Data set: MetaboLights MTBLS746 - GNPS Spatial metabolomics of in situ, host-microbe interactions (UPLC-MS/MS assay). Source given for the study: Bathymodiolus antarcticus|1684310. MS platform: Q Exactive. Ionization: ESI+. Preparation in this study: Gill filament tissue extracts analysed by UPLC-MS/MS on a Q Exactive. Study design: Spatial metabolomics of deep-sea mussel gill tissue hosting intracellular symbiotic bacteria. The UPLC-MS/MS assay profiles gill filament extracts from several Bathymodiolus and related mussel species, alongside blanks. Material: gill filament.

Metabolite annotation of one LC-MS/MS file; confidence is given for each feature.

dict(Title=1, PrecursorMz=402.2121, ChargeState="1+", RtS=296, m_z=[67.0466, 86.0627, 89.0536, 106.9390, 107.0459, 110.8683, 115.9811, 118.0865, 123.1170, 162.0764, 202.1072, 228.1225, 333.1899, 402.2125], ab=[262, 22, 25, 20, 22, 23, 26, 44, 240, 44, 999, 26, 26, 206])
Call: Likely formula C19H31NO8 ([M+H]+, ion C19H32NO8+). Class: Carboxylic acids and derivatives.
Annotated peaks: m/z 118.0865 C5H12NO2+ | m/z 123.1170 C9H15+ | m/z 162.0764 C6H12NO4+ | m/z 202.1072 C9H16NO4+ | m/z 402.2125 C19H32NO8+ precursor
Chance of each structure for C19H31NO8 [M+H]+: CC1(C)CC(OC(=O)CCC(=O)O)CC(C)(C)N1CCOC(=O)CCC(=O)O (in silico), p=0.22 | something else, p=0.78

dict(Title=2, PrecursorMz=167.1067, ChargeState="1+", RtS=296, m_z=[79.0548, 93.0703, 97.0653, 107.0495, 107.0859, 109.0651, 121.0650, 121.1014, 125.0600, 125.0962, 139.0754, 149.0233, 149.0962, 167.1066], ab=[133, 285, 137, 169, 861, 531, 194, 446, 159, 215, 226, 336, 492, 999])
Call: Ion formula C10H15O2+; adduct and structure open.
Annotated peaks: m/z 79.0548 C6H7+ loss of C4H8O2 | m/z 93.0703 C7H9+ loss of C3H6O2 | m/z 97.0653 C6H9O+ loss of C4H6O | m/z 107.0495 C7H7O+ loss of C3H8O | m/z 107.0859 C8H11+ loss of C2H4O2 | m/z 109.0651 C7H9O+ loss of C3H6O | m/z 121.0650 C8H9O+ loss of C2H6O | m/z 125.0600 C7H9O2+ loss of C3H6 | m/z 125.0962 C8H13O+ loss of C2H2O | m/z 139.0754 C8H11O2+ loss of C2H4 | m/z 149.0962 C10H13O+ loss of H2O | m/z 167.1066 C10H15O2+ precursor

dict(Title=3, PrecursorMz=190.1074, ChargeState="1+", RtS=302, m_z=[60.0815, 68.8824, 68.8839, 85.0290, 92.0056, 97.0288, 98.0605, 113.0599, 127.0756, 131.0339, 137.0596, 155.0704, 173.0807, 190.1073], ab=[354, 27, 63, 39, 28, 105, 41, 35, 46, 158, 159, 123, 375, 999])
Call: Ion formula C8H16NO4+; adduct and structure open.
Annotated peaks: m/z 60.0815 C3H10N+ | m/z 85.0290 C4H5O2+ | m/z 97.0288 C5H5O2+ loss of C3H11NO2 | m/z 98.0605 C5H8NO+ loss of C3H8O3 | m/z 113.0599 C6H9O2+ loss of C2H7NO2 | m/z 127.0756 C7H11O2+ loss of CH5NO2 | m/z 131.0339 C5H7O4+ loss of C3H9N | m/z 137.0596 C8H9O2+ loss of 2 H2O + NH3 | m/z 155.0704 C8H11O3+ loss of H2O + NH3 | m/z 173.0807 C8H13O4+ loss of NH3 | m/z 190.1073 C8H16NO4+ precursor

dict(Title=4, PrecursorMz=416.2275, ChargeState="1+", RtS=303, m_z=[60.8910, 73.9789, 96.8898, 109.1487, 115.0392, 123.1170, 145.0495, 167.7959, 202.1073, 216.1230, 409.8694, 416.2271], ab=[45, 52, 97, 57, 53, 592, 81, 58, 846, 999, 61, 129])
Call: Likely formula C20H33NO8 ([M+H]+, ion C20H34NO8+).
Annotated peaks: m/z 115.0392 C5H7O3+ | m/z 123.1170 C9H15+ | m/z 145.0495 C6H9O4+ | m/z 202.1073 C9H16NO4+ | m/z 216.1230 C10H18NO4+ | m/z 416.2271 C20H34NO8+ precursor
Chance of each structure for C20H33NO8 [M+H]+: COC(=O)CCC(=O)OC1CC(C)(C)N(CCOC(=O)CCC(=O)O)C(C)(C)C1 (in silico), p=0.21 | something else, p=0.79

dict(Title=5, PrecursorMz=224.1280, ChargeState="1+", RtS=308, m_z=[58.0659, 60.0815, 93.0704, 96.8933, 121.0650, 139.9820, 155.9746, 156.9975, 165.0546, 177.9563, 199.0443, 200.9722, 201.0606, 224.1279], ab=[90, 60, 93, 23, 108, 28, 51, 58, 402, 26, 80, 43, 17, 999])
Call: Ion formula C12H18NO3+; adduct and structure open.
Annotated peaks: m/z 58.0659 C3H8N+ | m/z 60.0815 C3H10N+ | m/z 93.0704 C7H9+ | m/z 121.0650 C8H9O+ | m/z 165.0546 C9H9O3+ loss of C3H9N | m/z 224.1279 C12H18NO3+ precursor

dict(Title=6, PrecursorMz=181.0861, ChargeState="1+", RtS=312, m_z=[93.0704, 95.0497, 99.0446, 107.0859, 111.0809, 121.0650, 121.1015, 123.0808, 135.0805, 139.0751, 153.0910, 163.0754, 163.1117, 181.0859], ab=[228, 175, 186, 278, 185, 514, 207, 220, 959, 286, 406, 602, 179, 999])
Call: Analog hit: 3,4-dihydroxyphenylglycol | OCC(O)c1ccc(O)c(O)c1 | [M+H-H2O]+ | delta +28.0313 | +C2H4. Ion formula C10H13O3+. The scaffold is a hypothesis.
Annotated peaks: m/z 93.0704 C7H9+ loss of C3H4O3 | m/z 95.0497 C6H7O+ loss of C4H6O2 | m/z 107.0859 C8H11+ loss of C2H2O3 | m/z 111.0809 C7H11O+ loss of C3H2O2 | m/z 121.0650 C8H9O+ loss of C2H4O2 | m/z 123.0808 C8H11O+ loss of C2H2O2 | m/z 135.0805 C9H11O+ loss of CH2O2 | m/z 139.0751 C8H11O2+ loss of C2H2O | m/z 153.0910 C9H13O2+ loss of CO | m/z 163.0754 C10H11O2+ loss of H2O | m/z 181.0859 C10H13O3+ precursor

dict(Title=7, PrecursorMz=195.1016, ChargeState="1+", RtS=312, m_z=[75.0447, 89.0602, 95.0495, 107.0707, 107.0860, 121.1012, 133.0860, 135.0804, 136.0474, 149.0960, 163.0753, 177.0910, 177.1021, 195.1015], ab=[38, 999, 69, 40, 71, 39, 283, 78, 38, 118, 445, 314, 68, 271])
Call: Ion formula C11H15O3+; adduct and structure open.
Annotated peaks: m/z 95.0495 C6H7O+ | m/z 107.0707 C4H11O3+ loss of C7H4 | m/z 107.0860 C8H11+ loss of C3H4O3 | m/z 135.0804 C9H11O+ loss of C2H4O2 | m/z 149.0960 C10H13O+ loss of CH2O2 | m/z 163.0753 C10H11O2+ loss of CH4O | m/z 177.0910 C11H13O2+ loss of H2O | m/z 195.1015 C11H15O3+ precursor

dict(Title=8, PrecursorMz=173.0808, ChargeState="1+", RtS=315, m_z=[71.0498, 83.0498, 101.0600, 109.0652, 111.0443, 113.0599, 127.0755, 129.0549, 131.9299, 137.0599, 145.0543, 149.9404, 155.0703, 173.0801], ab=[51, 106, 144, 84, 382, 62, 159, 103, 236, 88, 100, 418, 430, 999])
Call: Ion formula C8H13O4+; adduct and structure open.
Annotated peaks: m/z 71.0498 C4H7O+ | m/z 83.0498 C5H7O+ loss of C3H6O3 | m/z 101.0600 C5H9O2+ loss of C3H4O2 | m/z 109.0652 C7H9O+ loss of CH2O2 + H2O | m/z 111.0443 C6H7O2+ loss of C2H6O2 | m/z 113.0599 C6H9O2+ loss of C2H4O2 | m/z 127.0755 C7H11O2+ loss of CH2O2 | m/z 129.0549 C6H9O3+ loss of C2H4O | m/z 137.0599 C8H9O2+ loss of 2 H2O | m/z 155.0703 C8H11O3+ loss of H2O | m/z 173.0801 C8H13O4+ precursor

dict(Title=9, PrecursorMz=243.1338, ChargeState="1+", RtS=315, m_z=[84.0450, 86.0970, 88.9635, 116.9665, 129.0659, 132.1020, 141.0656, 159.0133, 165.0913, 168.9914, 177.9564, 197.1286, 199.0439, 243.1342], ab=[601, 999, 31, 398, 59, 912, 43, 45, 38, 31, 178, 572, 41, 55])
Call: Ion formula C11H19N2O4+; adduct and structure open. Class: Carboxylic acids and derivatives.
Annotated peaks: m/z 84.0450 C4H6NO+ | m/z 86.0970 C5H12N+ | m/z 129.0659 C5H9N2O2+ | m/z 132.1020 C6H14NO2+ | m/z 141.0656 C6H9N2O2+ | m/z 197.1286 C10H17N2O2+ loss of CH2O2 | m/z 243.1342 C11H19N2O4+ precursor

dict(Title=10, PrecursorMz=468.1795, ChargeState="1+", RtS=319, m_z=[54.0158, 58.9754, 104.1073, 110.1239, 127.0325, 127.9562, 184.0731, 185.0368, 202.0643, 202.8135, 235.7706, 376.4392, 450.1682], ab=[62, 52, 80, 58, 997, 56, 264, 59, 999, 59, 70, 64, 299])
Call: No annotation.

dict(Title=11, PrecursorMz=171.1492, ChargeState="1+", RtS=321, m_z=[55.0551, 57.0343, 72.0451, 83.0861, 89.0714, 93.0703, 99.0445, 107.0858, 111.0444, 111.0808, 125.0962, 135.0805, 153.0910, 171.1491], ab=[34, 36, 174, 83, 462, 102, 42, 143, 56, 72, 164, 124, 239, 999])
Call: Likely formula C9H18N2O ([M+H]+, ion C9H19N2O+).
Annotated peaks: m/z 55.0551 C4H7+ | m/z 57.0343 C3H5O+ | m/z 72.0451 C3H6NO+ loss of C6H13N | m/z 83.0861 C6H11+ loss of C3H8N2O | m/z 89.0714 C3H9N2O+ loss of C6H10 | m/z 93.0703 C7H9+ loss of C2H10N2O | m/z 107.0858 C8H11+ loss of CH8N2O | m/z 111.0808 C7H11O+ loss of C2H8N2 | m/z 125.0962 C8H13O+ loss of CH6N2 | m/z 171.1491 C9H19N2O+ precursor
Chance of each structure for C9H18N2O [M+H]+: 3-Cyclohexyl-1,1-dimethylurea, CN(C)C(=O)NC1CCCCC1, p=0.22 | something else, p=0.78

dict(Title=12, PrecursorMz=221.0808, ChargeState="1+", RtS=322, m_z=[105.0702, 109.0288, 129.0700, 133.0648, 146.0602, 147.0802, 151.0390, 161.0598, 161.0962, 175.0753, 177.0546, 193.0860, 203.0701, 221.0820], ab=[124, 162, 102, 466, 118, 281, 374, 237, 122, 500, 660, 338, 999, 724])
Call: Ion formula C12H13O4+; adduct and structure open.
Annotated peaks: m/z 105.0702 C8H9+ | m/z 109.0288 C6H5O2+ | m/z 129.0700 C10H9+ loss of C2H4O4 | m/z 133.0648 C9H9O+ loss of C3H4O3 | m/z 147.0802 C10H11O+ loss of C2H2O3 | m/z 151.0390 C8H7O3+ loss of C4H6O | m/z 161.0598 C10H9O2+ loss of C2H4O2 | m/z 175.0753 C11H11O2+ loss of CH2O2 | m/z 177.0546 C10H9O3+ loss of C2H4O | m/z 193.0860 C11H13O3+ loss of CO | m/z 203.0701 C12H11O3+ loss of H2O | m/z 221.0820 C12H13O4+ precursor

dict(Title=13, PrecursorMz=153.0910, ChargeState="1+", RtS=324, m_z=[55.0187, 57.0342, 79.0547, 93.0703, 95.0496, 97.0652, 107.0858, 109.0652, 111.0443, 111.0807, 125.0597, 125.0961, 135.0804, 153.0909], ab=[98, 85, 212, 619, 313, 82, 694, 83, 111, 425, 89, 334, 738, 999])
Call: Ion formula C9H13O2+; adduct and structure open.
Annotated peaks: m/z 55.0187 C3H3O+ loss of C6H10O | m/z 57.0342 C3H5O+ loss of C6H8O | m/z 79.0547 C6H7+ loss of C3H6O2 | m/z 93.0703 C7H9+ loss of C2H4O2 | m/z 95.0496 C6H7O+ loss of C3H6O | m/z 97.0652 C6H9O+ loss of C3H4O | m/z 107.0858 C8H11+ loss of CH2O2 | m/z 109.0652 C7H9O+ loss of C2H4O | m/z 111.0443 C6H7O2+ loss of C3H6 | m/z 111.0807 C7H11O+ loss of C2H2O | m/z 125.0597 C7H9O2+ loss of C2H4 | m/z 125.0961 C8H13O+ loss of CO | m/z 135.0804 C9H11O+ loss of H2O | m/z 153.0909 C9H13O2+ precursor

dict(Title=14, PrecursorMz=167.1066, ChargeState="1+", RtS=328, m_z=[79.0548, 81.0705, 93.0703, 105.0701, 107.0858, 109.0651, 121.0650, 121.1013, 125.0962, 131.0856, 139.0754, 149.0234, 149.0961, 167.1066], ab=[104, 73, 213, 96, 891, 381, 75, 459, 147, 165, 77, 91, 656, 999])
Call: Ion formula C10H15O2+; adduct and structure open.
Annotated peaks: m/z 79.0548 C6H7+ loss of C4H8O2 | m/z 81.0705 C6H9+ loss of C4H6O2 | m/z 93.0703 C7H9+ loss of C3H6O2 | m/z 105.0701 C8H9+ loss of C2H6O2 | m/z 107.0858 C8H11+ loss of C2H4O2 | m/z 109.0651 C7H9O+ loss of C3H6O | m/z 121.0650 C8H9O+ loss of C2H6O | m/z 125.0962 C8H13O+ loss of C2H2O | m/z 131.0856 C10H11+ loss of 2 H2O | m/z 139.0754 C8H11O2+ loss of C2H4 | m/z 149.0961 C10H13O+ loss of H2O | m/z 167.1066 C10H15O2+ precursor

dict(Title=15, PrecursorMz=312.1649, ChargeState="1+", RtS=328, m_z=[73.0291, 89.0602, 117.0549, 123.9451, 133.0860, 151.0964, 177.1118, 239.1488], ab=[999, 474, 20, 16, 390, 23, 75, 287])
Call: Likely formula C12H22O8 ([M+NH4]+, ion C12H26NO8+). Class: Carboxylic acids and derivatives.
Annotated peaks: m/z 73.0291 C3H5O2+ | m/z 89.0602 C4H9O2+ | m/z 133.0860 C6H13O3+ | m/z 177.1118 C8H17O4+ | m/z 239.1488 C10H23O6+ loss of C2H3NO2
Chance of each structure for C12H22O8 [M+NH4]+: O=COCCOCCOCCOCCOCCOC=O (in silico), p=0.18 | something else, p=0.82

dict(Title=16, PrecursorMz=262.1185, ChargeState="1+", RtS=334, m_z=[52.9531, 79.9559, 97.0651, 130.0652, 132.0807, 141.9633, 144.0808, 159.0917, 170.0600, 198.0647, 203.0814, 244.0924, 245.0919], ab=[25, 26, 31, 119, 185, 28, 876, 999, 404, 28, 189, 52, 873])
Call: [M+H]+ of Trp-gly (C13H15N3O3); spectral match. O=C(NCC(=O)O)C(N)Cc1c[nH]c2ccccc12. Belongs to Organic acids and derivatives > Carboxylic acids and derivatives.
Annotated peaks: m/z 130.0652 C9H8N+ indolylmethyl (quinolinium) | m/z 132.0807 C9H10N+ | m/z 144.0808 C10H10N+ | m/z 159.0917 C10H11N2+ tryptophan immonium | m/z 170.0600 C11H8NO+ loss of C2H8N2O2 | m/z 203.0814 C11H11N2O2+ loss of C2H5NO | m/z 245.0919 C13H13N2O3+ loss of NH3

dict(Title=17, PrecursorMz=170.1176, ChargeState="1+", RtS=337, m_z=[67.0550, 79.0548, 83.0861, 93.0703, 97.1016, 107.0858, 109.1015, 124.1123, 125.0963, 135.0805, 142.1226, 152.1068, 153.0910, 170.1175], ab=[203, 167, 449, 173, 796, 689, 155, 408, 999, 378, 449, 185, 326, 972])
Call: Ion formula C9H16NO2+; adduct and structure open.
Annotated peaks: m/z 67.0550 C5H7+ | m/z 79.0548 C6H7+ loss of C3H9NO2 | m/z 83.0861 C6H11+ loss of C3H5NO2 | m/z 93.0703 C7H9+ loss of C2H7NO2 | m/z 97.1016 C7H13+ loss of C2H3NO2 | m/z 107.0858 C8H11+ loss of CH5NO2 | m/z 109.1015 C8H13+ loss of CH3NO2 | m/z 124.1123 C8H14N+ loss of CH2O2 | m/z 125.0963 C8H13O+ loss of CH3NO | m/z 135.0805 C9H11O+ loss of H2O + NH3 | m/z 142.1226 C8H16NO+ loss of CO | m/z 152.1068 C9H14NO+ loss of H2O | m/z 153.0910 C9H13O2+ loss of NH3 | m/z 170.1175 C9H16NO2+ precursor
Chance of each structure for C9H17NO3 [M+H-H2O]+: 9-amino-9-oxononanoic acid, NC(=O)CCCCCCCC(=O)O, p=0.10 | something else, p=0.90

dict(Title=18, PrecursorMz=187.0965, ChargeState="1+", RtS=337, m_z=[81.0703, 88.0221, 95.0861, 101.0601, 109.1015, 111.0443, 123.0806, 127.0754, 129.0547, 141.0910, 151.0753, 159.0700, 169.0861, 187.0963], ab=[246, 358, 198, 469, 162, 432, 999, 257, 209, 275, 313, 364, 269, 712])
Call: Ion formula C9H15O4+; adduct and structure open.
Annotated peaks: m/z 81.0703 C6H9+ | m/z 95.0861 C7H11+ loss of C2H4O4 | m/z 101.0601 C5H9O2+ loss of C4H6O2 | m/z 109.1015 C8H13+ loss of CH2O4 | m/z 111.0443 C6H7O2+ loss of C3H8O2 | m/z 123.0806 C8H11O+ loss of CH2O2 + H2O | m/z 127.0754 C7H11O2+ loss of C2H4O2 | m/z 129.0547 C6H9O3+ loss of C3H6O | m/z 141.0910 C8H13O2+ loss of CH2O2 | m/z 151.0753 C9H11O2+ loss of 2 H2O | m/z 169.0861 C9H13O3+ loss of H2O | m/z 187.0963 C9H15O4+ precursor

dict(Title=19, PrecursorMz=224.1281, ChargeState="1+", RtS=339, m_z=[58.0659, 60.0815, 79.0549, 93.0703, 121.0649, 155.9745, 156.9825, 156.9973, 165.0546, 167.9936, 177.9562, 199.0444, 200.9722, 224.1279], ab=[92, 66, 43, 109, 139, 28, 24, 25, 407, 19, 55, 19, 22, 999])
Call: Ion formula C12H18NO3+; adduct and structure open.
Annotated peaks: m/z 58.0659 C3H8N+ | m/z 60.0815 C3H10N+ | m/z 79.0549 C6H7+ | m/z 93.0703 C7H9+ | m/z 121.0649 C8H9O+ | m/z 165.0546 C9H9O3+ loss of C3H9N | m/z 224.1279 C12H18NO3+ precursor

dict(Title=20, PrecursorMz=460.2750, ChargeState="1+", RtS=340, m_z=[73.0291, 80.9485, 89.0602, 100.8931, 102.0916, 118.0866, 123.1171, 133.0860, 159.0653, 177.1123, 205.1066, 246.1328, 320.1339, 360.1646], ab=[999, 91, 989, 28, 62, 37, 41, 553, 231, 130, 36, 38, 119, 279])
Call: Likely formula C19H38O11 ([M+NH4]+, ion C19H42NO11+). Class: Carboxylic acids and derivatives.
Annotated peaks: m/z 73.0291 C3H5O2+ | m/z 89.0602 C4H9O2+ | m/z 123.1171 C9H15+ | m/z 133.0860 C6H13O3+ | m/z 159.0653 C7H11O4+ | m/z 177.1123 C8H17O4+
Chance of each structure for C19H38O11 [M+NH4]+: O=COCCOCCOCCOCCOCCOCCOCCOCCOCCO (in silico), p=0.21 | something else, p=0.79
